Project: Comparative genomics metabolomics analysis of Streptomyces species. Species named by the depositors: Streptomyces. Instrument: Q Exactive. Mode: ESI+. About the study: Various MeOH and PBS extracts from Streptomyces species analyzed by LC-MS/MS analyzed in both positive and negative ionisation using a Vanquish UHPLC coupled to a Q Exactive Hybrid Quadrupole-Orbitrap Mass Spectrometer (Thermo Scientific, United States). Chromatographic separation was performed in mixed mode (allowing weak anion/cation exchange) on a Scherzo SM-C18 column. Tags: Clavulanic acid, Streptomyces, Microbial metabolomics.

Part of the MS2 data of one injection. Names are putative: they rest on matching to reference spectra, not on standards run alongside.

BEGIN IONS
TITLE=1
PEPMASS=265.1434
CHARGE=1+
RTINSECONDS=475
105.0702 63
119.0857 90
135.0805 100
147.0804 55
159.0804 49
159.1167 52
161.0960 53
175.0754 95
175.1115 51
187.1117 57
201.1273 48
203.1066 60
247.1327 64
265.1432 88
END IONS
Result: The ion is C15H21O4+.
Assigned peaks: 105.0702 C8H9+; 119.0857 C9H11+; 135.0805 C9H11O+; 147.0804 C10H11O+; 159.0804 C11H11O+; 159.1167 C12H15+; 161.0960 C11H13O+; 175.0754 C11H11O2+; 175.1115 C12H15O+; 187.1117 C13H15O+; 201.1273 C14H17O+; 203.1066 C13H15O2+; 247.1327 C15H19O3+; 265.1432 C15H21O4+ precursor

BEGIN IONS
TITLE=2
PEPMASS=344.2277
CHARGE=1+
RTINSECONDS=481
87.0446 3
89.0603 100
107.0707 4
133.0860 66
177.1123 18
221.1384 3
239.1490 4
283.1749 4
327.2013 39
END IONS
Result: heptaethylene glycol, OCCOCCOCCOCCOCCOCCOCCO; C14H30O8, [M+NH4]+. No standard was run. Class: Organooxygen compounds.
Assigned peaks: 89.0603 C4H9O2+; 133.0860 C6H13O3+; 177.1123 C8H17O4+; 327.2013 C14H31O8+
Candidates for C14H30O8 [M+NH4]+, with the chance of each: heptaethylene glycol, OCCOCCOCCOCCOCCOCCOCCO: 0.96; something else: 0.04

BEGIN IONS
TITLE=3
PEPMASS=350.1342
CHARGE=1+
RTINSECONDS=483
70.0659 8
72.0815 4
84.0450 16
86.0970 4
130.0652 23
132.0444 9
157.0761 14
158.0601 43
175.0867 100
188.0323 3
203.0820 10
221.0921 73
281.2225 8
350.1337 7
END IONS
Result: Likely formula C16H19N3O6 ([M+H]+, ion C16H20N3O6+). Class: Carboxylic acids and derivatives.
Assigned peaks: 70.0659 C4H8N+; 72.0815 C4H10N+; 84.0450 C4H6NO+; 86.0970 C5H12N+; 130.0652 C9H8N+; 132.0444 C8H6NO+; 157.0761 C10H9N2+; 158.0601 C10H8NO+; 175.0867 C10H11N2O+; 203.0820 C11H11N2O2+; 221.0921 C11H13N2O3+; 350.1337 C16H20N3O6+ precursor
Candidates for C16H19N3O6 [M+H]+, with the chance of each: NC(CCC(=O)NC(CC1C(=O)Nc2ccccc21)C(=O)O)C(=O)O (in silico): 0.14; something else: 0.86

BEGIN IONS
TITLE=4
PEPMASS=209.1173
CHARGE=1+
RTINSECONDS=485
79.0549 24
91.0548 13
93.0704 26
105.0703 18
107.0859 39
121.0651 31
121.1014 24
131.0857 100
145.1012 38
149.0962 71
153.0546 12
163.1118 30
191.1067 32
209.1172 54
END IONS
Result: The ion is C12H17O3+.
Assigned peaks: 79.0549 C6H7+; 91.0548 C7H7+; 93.0704 C7H9+; 105.0703 C8H9+; 107.0859 C8H11+; 121.0651 C8H9O+; 121.1014 C9H13+; 131.0857 C10H11+; 145.1012 C11H13+; 149.0962 C10H13O+; 153.0546 C8H9O3+; 163.1118 C11H15O+; 191.1067 C12H15O2+; 209.1172 C12H17O3+ precursor

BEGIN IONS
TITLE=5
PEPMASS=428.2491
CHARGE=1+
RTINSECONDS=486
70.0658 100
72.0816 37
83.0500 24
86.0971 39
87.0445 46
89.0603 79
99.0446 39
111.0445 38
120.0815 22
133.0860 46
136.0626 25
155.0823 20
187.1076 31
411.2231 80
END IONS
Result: The ion is C18H38NO10+.
Assigned peaks: 83.0500 C5H7O+; 87.0445 C4H7O2+; 89.0603 C4H9O2+; 99.0446 C5H7O2+; 111.0445 C6H7O2+; 133.0860 C6H13O3+; 411.2231 C18H35O10+

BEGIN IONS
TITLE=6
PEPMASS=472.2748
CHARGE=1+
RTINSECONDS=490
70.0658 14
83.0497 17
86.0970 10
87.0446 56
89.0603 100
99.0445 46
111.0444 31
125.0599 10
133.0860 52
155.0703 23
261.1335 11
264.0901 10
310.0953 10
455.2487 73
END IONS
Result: The ion is C20H42NO11+.
Assigned peaks: 83.0497 C5H7O+; 87.0446 C4H7O2+; 89.0603 C4H9O2+; 99.0445 C5H7O2+; 111.0444 C6H7O2+; 125.0599 C7H9O2+; 133.0860 C6H13O3+; 155.0703 C8H11O3+; 455.2487 C20H39O11+

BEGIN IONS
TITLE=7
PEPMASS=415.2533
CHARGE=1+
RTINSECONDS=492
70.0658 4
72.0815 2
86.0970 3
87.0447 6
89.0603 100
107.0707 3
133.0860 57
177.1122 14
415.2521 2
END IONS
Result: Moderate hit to Nonaethylene glycol, OCCOCCOCCOCCOCCOCCOCCOCCOCCO; C18H38O10 as [M+H]+. The formula is firmer than the structure. Class: Organic oxygen compounds > Organooxygen compounds.
Assigned peaks: 87.0447 C4H7O2+; 89.0603 C4H9O2+; 107.0707 C4H11O3+; 133.0860 C6H13O3+; 177.1122 C8H17O4+; 415.2521 C18H39O10+ precursor

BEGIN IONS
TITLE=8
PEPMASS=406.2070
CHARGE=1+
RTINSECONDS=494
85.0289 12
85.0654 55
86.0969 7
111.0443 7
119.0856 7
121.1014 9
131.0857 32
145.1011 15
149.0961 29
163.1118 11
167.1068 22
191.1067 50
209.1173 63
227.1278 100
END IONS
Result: The ion is C18H32NO9+. Class: Fatty Acyls.
Assigned peaks: 85.0289 C4H5O2+; 85.0654 C5H9O+; 111.0443 C6H7O2+; 119.0856 C9H11+; 121.1014 C9H13+; 131.0857 C10H11+; 145.1011 C11H13+; 149.0961 C10H13O+; 163.1118 C11H15O+; 167.1068 C10H15O2+; 191.1067 C12H15O2+; 209.1173 C12H17O3+; 227.1278 C12H19O4+

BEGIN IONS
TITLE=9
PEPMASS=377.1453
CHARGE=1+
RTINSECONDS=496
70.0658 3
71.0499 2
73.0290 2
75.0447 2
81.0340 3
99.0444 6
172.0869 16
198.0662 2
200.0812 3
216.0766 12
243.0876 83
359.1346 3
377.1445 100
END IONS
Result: Neutral formula C17H20N4O6 ([M+H]+); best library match Riboflavin, SMILES Cc1cc2nc3c(=O)[nH]c(=O)nc-3n(CC(O)C(O)C(O)CO)c2cc1C.
Assigned peaks: 71.0499 C4H7O+; 73.0290 C3H5O2+; 75.0447 C3H7O2+; 81.0340 C5H5O+; 99.0444 C5H7O2+; 172.0869 C10H10N3+; 216.0766 C11H10N3O2+; 377.1445 C17H21N4O6+ precursor

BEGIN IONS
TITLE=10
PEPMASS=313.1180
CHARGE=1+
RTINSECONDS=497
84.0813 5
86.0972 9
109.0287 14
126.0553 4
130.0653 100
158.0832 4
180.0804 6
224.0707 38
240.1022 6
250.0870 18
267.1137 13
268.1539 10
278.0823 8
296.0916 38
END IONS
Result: Likely formula C17H16N2O4 ([M+H]+, ion C17H17N2O4+).
Assigned peaks: 84.0813 C5H10N+; 109.0287 C6H5O2+; 126.0553 C6H8NO2+; 130.0653 C9H8N+; 180.0804 C13H10N+; 224.0707 C14H10NO2+; 240.1022 C15H14NO2+; 250.0870 C16H12NO2+; 267.1137 C16H15N2O2+; 278.0823 C17H12NO3+

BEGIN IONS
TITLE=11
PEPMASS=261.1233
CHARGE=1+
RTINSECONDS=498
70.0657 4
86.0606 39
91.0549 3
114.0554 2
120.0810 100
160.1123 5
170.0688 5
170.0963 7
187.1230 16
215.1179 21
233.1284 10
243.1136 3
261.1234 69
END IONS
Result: Formula C14H16N2O3, ion [M+H]+. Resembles cyclo(-L-Phe-D-6-Hyp) (O=C1C(Cc2ccccc2)NC(=O)C2(O)CCCN12) but not peak for peak; possibly an isomer. Belongs to Organic acids and derivatives / Carboxylic acids and derivatives.
Assigned peaks: 70.0657 C4H8N+; 86.0606 C4H8NO+; 91.0549 C7H7+; 114.0554 C5H8NO2+; 120.0810 C8H10N+; 160.1123 C11H14N+; 170.0963 C12H12N+; 187.1230 C12H15N2+; 215.1179 C13H15N2O+; 261.1234 C14H17N2O3+ precursor

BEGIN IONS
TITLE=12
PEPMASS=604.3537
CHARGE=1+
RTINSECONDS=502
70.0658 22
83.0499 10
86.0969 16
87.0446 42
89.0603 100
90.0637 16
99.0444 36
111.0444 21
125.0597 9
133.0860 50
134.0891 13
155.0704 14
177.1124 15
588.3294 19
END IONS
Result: The ion is C26H54NO14+.
Assigned peaks: 83.0499 C5H7O+; 87.0446 C4H7O2+; 89.0603 C4H9O2+; 99.0444 C5H7O2+; 111.0444 C6H7O2+; 125.0597 C7H9O2+; 133.0860 C6H13O3+; 155.0704 C8H11O3+; 177.1124 C8H17O4+

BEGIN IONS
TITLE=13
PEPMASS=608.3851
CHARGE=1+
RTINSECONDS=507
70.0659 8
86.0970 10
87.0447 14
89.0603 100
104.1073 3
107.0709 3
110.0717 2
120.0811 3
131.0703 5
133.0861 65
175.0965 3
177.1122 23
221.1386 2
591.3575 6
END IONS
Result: The ion is C26H58NO14+. Class: Organooxygen compounds.
Assigned peaks: 87.0447 C4H7O2+; 89.0603 C4H9O2+; 131.0703 C6H11O3+; 133.0861 C6H13O3+; 177.1122 C8H17O4+

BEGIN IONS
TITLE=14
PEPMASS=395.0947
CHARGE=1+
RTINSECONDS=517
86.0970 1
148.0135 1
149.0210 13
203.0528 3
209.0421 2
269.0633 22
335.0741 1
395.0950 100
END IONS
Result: Likely formula C16H20O10 ([M+Na]+, ion C16H20NaO10+).
Assigned peaks: 149.0210 C6H6NaO3+; 203.0528 C6H12NaO6+; 209.0421 C8H10NaO5+; 269.0633 C10H14NaO7+; 395.0950 C16H20NaO10+ precursor
Candidates for C16H20O10 [M+Na]+, with the chance of each: CC(=O)OCC1OC(Oc2c(C)occc2=O)C(O)C(OC(C)=O)C1O (in silico): 0.05; CC(=O)OCC1OC(Oc2c(C)occc2=O)C(O)C(O)C1OC(C)=O (in silico): 0.05; something else: 0.90

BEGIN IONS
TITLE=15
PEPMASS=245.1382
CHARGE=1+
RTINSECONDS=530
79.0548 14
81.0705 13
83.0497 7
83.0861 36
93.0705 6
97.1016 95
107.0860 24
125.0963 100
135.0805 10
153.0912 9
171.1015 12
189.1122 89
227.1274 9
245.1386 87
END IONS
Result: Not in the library, but it fragments like Diethyl 2-methyl-3-oxosuccinate (CCOC(=O)C(=O)C(C)C(=O)OCC) offset by +42.0470 = +C3H6. (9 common, 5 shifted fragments) That gives C12H20O5 ([M+H]+). The link is tentative.
Assigned peaks: 79.0548 C6H7+; 81.0705 C6H9+; 83.0861 C6H11+; 93.0705 C7H9+; 97.1016 C7H13+; 107.0860 C8H11+; 125.0963 C8H13O+; 135.0805 C9H11O+; 153.0912 C9H13O2+; 171.1015 C9H15O3+; 189.1122 C9H17O4+; 245.1386 C12H21O5+ precursor

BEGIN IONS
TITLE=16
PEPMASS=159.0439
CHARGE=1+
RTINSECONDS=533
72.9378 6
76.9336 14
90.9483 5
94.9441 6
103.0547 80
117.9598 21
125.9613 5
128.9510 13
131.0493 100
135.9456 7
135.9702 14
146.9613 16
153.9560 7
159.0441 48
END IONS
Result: The ion is C10H7O2+.
Assigned peaks: 103.0547 C8H7+; 131.0493 C9H7O+; 159.0441 C10H7O2+ precursor
Candidates for C10H6O2 [M+H]+, with the chance of each: 1,2-Naphthoquinone, O=C1C=Cc2ccccc2C1=O: 0.20; 1,4-Naphthoquinone, O=C1C=CC(=O)c2ccccc21: 0.07; 3-methylideneindene-1,2-dione, C=C1C(=O)C(=O)c2ccccc21: 0.05; something else: 0.68

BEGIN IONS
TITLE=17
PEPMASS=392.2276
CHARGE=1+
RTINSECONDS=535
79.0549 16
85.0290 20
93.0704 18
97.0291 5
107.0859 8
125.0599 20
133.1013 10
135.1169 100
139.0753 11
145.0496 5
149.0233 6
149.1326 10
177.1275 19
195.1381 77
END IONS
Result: [M+NH4]+, C18H30O8, C1(CO)OC(OC2CCC(CC(=O)O)C2CC=CCC)C(O)C(O)C1O, 2-[2-[(Z)-pent-2-enyl]-3-[3,4,5-trihydroxy-6-(hydroxymethyl)oxan-2-yl]oxycyclopentyl]acetic acid [level 2] Regioisomers cannot be ruled out by MS2. Compound class: Lipids and lipid-like molecules > Fatty Acyls.
Assigned peaks: 79.0549 C6H7+; 85.0290 C4H5O2+; 93.0704 C7H9+; 97.0291 C5H5O2+; 107.0859 C8H11+; 125.0599 C7H9O2+; 133.1013 C10H13+; 135.1169 C10H15+; 139.0753 C8H11O2+; 145.0496 C6H9O4+; 149.1326 C11H17+; 177.1275 C12H17O+; 195.1381 C12H19O2+

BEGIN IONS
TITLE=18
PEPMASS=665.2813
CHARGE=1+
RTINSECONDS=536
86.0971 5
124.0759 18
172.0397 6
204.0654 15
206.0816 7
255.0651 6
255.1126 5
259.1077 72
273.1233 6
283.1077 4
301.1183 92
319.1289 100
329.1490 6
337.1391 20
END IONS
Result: Best formula C33H35F3N8O4 as [M+H]+; not identified further.
Assigned peaks: 86.0971 C5H12N+; 124.0759 C7H10NO+; 172.0397 C10H6NO2+; 319.1289 C9H16FN8O4+

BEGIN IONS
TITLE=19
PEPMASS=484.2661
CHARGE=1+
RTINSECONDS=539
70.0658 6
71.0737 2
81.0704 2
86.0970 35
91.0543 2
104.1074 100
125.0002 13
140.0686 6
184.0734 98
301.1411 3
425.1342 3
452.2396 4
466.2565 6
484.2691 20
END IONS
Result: Likely formula C21H42NO9P ([M+H]+, ion C21H43NO9P+). Class: Glycerophospholipids.
Assigned peaks: 70.0658 C4H8N+; 86.0970 C5H12N+; 104.1074 C5H14NO+; 125.0002 C2H6O4P+; 184.0734 C5H15NO4P+; 466.2565 C21H41NO8P+; 484.2691 C21H43NO9P+ precursor

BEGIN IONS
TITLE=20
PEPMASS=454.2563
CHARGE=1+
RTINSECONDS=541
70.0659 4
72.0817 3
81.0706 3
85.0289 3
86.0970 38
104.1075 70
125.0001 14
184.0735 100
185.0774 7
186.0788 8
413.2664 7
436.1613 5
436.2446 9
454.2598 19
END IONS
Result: Likely formula C20H40NO8P ([M+H]+, ion C20H41NO8P+). Class: Glycerophospholipids.
Assigned peaks: 86.0970 C5H12N+; 104.1075 C5H14NO+; 125.0001 C2H6O4P+; 184.0735 C5H15NO4P+; 454.2598 C20H41NO8P+ precursor

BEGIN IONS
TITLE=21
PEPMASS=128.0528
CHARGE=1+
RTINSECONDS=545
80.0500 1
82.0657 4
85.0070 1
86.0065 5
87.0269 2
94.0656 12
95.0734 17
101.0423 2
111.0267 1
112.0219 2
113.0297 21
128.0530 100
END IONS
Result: The ion is C6H10NS+.
Assigned peaks: 80.0500 C5H6N+; 82.0657 C5H8N+; 86.0065 C3H4NS+; 87.0269 C4H7S+; 94.0656 C6H8N+; 101.0423 C5H9S+; 111.0267 C6H7S+; 112.0219 C5H6NS+; 128.0530 C6H10NS+ precursor

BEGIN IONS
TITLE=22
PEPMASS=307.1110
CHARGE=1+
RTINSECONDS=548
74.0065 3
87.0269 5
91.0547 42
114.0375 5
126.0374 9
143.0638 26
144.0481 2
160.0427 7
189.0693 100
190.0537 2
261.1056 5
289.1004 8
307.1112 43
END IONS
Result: Ion formula probably C15H19N2O3S+.
Assigned peaks: 87.0269 C4H7S+; 91.0547 C7H7+; 114.0375 C5H8NS+; 126.0374 C6H8NS+; 143.0638 C6H11N2S+; 160.0427 C6H10NO2S+; 189.0693 C7H13N2O2S+; 261.1056 C14H17N2OS+; 289.1004 C15H17N2O2S+; 307.1112 C15H19N2O3S+ precursor
Candidates for C15H18N2O3S [M+H]+, with the chance of each: CC1(C)SC(CNC(=O)Cc2ccccc2)=NC1C(=O)O (in silico): 0.13; something else: 0.87

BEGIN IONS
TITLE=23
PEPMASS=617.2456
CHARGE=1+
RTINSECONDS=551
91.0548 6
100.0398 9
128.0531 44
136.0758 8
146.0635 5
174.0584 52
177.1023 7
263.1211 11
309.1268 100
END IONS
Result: The ion is C30H41N4O6S2+. Class: Carboxylic acids and derivatives.
Assigned peaks: 91.0548 C7H7+; 100.0398 C4H6NO2+; 128.0531 C6H10NS+; 136.0758 C8H10NO+; 146.0635 C6H12NOS+; 174.0584 C7H12NO2S+; 177.1023 C10H13N2O+; 263.1211 C14H19N2OS+

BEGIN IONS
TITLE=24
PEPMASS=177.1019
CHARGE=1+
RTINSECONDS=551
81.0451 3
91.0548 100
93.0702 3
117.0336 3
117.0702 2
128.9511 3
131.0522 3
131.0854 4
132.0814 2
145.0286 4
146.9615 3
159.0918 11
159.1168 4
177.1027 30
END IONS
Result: The ion is C10H13N2O+.
Assigned peaks: 91.0548 C7H7+; 159.0918 C10H11N2+; 177.1027 C10H13N2O+ precursor

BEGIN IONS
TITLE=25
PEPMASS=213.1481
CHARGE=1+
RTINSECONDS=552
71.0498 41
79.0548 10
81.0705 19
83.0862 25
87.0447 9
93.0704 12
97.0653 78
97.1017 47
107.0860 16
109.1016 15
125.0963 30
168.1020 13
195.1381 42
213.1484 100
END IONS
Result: The ion is C12H21O3+.
Assigned peaks: 71.0498 C4H7O+; 79.0548 C6H7+; 81.0705 C6H9+; 83.0862 C6H11+; 87.0447 C4H7O2+; 93.0704 C7H9+; 97.0653 C6H9O+; 97.1017 C7H13+; 107.0860 C8H11+; 109.1016 C8H13+; 125.0963 C8H13O+; 195.1381 C12H19O2+; 213.1484 C12H21O3+ precursor

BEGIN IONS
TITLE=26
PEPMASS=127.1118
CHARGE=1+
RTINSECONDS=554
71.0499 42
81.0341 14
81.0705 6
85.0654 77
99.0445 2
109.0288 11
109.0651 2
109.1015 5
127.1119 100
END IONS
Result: Likely formula C8H14O ([M+H]+, ion C8H15O+).
Assigned peaks: 71.0499 C4H7O+; 81.0705 C6H9+; 85.0654 C5H9O+; 109.1015 C8H13+; 127.1119 C8H15O+ precursor

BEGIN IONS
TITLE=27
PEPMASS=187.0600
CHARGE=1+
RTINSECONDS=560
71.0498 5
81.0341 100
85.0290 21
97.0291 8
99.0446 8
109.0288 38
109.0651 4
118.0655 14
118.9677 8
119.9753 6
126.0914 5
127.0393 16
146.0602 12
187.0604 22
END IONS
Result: The ion is C8H11O5+.
Assigned peaks: 71.0498 C4H7O+; 81.0341 C5H5O+; 85.0290 C4H5O2+; 97.0291 C5H5O2+; 99.0446 C5H7O2+; 109.0288 C6H5O2+; 127.0393 C6H7O3+; 187.0604 C8H11O5+ precursor
Candidates for C8H12O6 [M+H-H2O]+, with the chance of each: CC(=O)OC1C(O)C2COC(O2)C1O: 0.24; CC(=O)OC1C2OCC(O2)C(O)C1O: 0.17; something else: 0.59

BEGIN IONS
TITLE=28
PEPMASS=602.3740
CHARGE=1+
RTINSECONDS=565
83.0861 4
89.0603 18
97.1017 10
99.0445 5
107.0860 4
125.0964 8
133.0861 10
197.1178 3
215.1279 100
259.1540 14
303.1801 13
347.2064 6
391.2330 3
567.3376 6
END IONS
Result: Likely formula C27H52O13 ([M+NH4]+, ion C27H56NO13+).
Assigned peaks: 83.0861 C6H11+; 89.0603 C4H9O2+; 97.1017 C7H13+; 99.0445 C5H7O2+; 125.0964 C8H13O+; 133.0861 C6H13O3+; 215.1279 C11H19O4+; 259.1540 C13H23O5+; 567.3376 C27H51O12+
Candidates for C27H52O13 [M+NH4]+, with the chance of each: O=C(O)CCCCCCCC(=O)OCCOCCOCCOCCOCCOCCOCCOCCOCCO (in silico): 0.15; O=C(CCCCCCCC(=O)OCCOCCOCCOCCOCCO)OCCOCCOCCOCCO (in silico): 0.07; something else: 0.78

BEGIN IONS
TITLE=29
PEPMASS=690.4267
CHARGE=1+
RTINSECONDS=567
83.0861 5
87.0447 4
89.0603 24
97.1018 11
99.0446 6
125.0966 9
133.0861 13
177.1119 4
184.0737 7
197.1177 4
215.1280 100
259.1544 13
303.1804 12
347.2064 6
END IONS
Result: Likely formula C31H60O15 ([M+NH4]+, ion C31H64NO15+).
Assigned peaks: 83.0861 C6H11+; 87.0447 C4H7O2+; 89.0603 C4H9O2+; 97.1018 C7H13+; 99.0446 C5H7O2+; 125.0966 C8H13O+; 133.0861 C6H13O3+; 177.1119 C8H17O4+; 215.1280 C11H19O4+; 259.1544 C13H23O5+; 303.1804 C15H27O6+; 347.2064 C17H31O7+
Candidates for C31H60O15 [M+NH4]+, with the chance of each: O=C(O)CCCCCCCC(=O)OCCOCCOCCOCCOCCOCCOCCOCCOCCOCCOCCO (in silico): 0.20; something else: 0.80

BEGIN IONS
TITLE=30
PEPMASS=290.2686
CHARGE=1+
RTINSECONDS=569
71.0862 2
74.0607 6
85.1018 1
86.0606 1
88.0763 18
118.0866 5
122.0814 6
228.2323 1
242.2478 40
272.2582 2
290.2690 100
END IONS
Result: Ion formula probably C16H36NO3+.
Assigned peaks: 71.0862 C5H11+; 74.0607 C3H8NO+; 88.0763 C4H10NO+; 118.0866 C5H12NO2+; 122.0814 C4H12NO3+; 242.2478 C15H32NO+; 290.2690 C16H36NO3+ precursor

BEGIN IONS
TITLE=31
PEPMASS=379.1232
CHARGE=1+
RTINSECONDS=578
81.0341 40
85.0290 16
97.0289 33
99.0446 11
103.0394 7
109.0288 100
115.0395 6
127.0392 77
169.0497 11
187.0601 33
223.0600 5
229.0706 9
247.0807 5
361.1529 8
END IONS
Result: Likely formula C15H22O11 ([M+H]+, ion C15H23O11+).
Assigned peaks: 81.0341 C5H5O+; 85.0290 C4H5O2+; 97.0289 C5H5O2+; 99.0446 C5H7O2+; 103.0394 C4H7O3+; 109.0288 C6H5O2+; 115.0395 C5H7O3+; 127.0392 C6H7O3+; 169.0497 C8H9O4+; 187.0601 C8H11O5+; 229.0706 C10H13O6+

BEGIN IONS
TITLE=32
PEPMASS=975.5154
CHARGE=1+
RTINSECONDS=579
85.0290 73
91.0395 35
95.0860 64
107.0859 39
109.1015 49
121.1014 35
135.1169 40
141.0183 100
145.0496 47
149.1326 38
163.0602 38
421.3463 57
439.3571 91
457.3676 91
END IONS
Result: Likely formula C48H78O20 ([M+H]+, ion C48H79O20+).
Assigned peaks: 85.0290 C4H5O2+; 91.0395 C3H7O3+; 95.0860 C7H11+; 107.0859 C8H11+; 109.1015 C8H13+; 121.1014 C9H13+; 135.1169 C10H15+; 141.0183 C6H5O4+; 145.0496 C6H9O4+; 149.1326 C11H17+; 163.0602 C6H11O5+; 439.3571 C30H47O2+; 457.3676 C30H49O3+

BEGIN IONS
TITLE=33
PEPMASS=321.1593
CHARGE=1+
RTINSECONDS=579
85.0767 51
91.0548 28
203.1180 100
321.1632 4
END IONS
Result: Likely formula C20H20N2O2 ([M+H]+, ion C20H21N2O2+).
Assigned peaks: 85.0767 C4H9N2+; 91.0548 C7H7+; 203.1180 C12H15N2O+; 321.1632 C20H21N2O2+ precursor
Candidates for C20H20N2O2 [M+H]+, with the chance of each: O=C(Cc1ccccc1)N1CC(=O)N2CCc3ccccc3C2C1: 0.07; Befuraline, O=C(c1cc2ccccc2o1)N1CCN(Cc2ccccc2)CC1: 0.06; something else: 0.87
